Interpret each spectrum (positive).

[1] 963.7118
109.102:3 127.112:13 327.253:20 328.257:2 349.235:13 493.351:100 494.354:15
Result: Ion formula C54H100NaO12+; adduct and structure open. Retention time: 293 s.
Annotated peaks: 493.351 C27H50NaO6+; 349.235 C19H34NaO4+; 327.253 C17H36NaO4+; 127.112 C8H15O+

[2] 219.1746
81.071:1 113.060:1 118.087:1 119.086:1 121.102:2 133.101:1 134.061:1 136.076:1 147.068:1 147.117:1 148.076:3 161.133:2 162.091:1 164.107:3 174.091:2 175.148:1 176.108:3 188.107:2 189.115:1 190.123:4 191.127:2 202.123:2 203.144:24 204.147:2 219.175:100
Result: Ion formula C15H23O+; adduct and structure open. Retention time: 293 s.
Annotated peaks: 219.175 C15H23O+ (precursor); 203.144 C14H19O+ loss of CH4; 161.133 C12H17+ loss of C3H6O; 133.101 C10H13+ loss of C5H10O; 121.102 C9H13+ loss of C6H10O; 119.086 C9H11+ loss of C6H12O; 81.071 C6H9+ loss of C9H14O

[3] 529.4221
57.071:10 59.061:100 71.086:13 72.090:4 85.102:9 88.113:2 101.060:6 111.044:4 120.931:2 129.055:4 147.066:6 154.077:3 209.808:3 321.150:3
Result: Ion formula C29H57N2O6+; adduct and structure open. Another ion of the same compound would help confirm this. Retention time: 308 s.
Annotated peaks: 147.066 C6H11O4+; 101.060 C5H9O2+; 85.102 C6H13+; 71.086 C5H11+; 59.061 C2H7N2+; 57.071 C4H9+

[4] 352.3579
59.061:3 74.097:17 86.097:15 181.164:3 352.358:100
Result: Ion formula C23H46NO+; adduct and structure open. Retention time: 336 s.
Annotated peaks: 352.358 C23H46NO+ (precursor); 86.097 C5H12N+; 74.097 C4H12N+

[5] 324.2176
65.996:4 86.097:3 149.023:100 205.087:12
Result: Ion formula C18H30NO4+; adduct and structure open. Class: Benzene and substituted derivatives. Retention time: 350 s.
Candidates for C18H26O4 [M+NH4]+, with the chance of each: Dipentyl phthalate, CCCCCOC(=O)c1ccccc1C(=O)OCCCCC (14%); not listed (86%)
Annotated peaks: 149.023 C8H5O3+ loss of C10H25NO

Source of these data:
Sample origin: Homo sapiens
Study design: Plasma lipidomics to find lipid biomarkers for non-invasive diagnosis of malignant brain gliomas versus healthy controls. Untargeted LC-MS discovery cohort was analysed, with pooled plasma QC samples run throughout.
Method: positive mode (ESI+)
Extract: chloroform/methanol (2:1)
Material: plasma
Dataset: Metabolic detection of malignant brain gliomas through lipidomic analysis
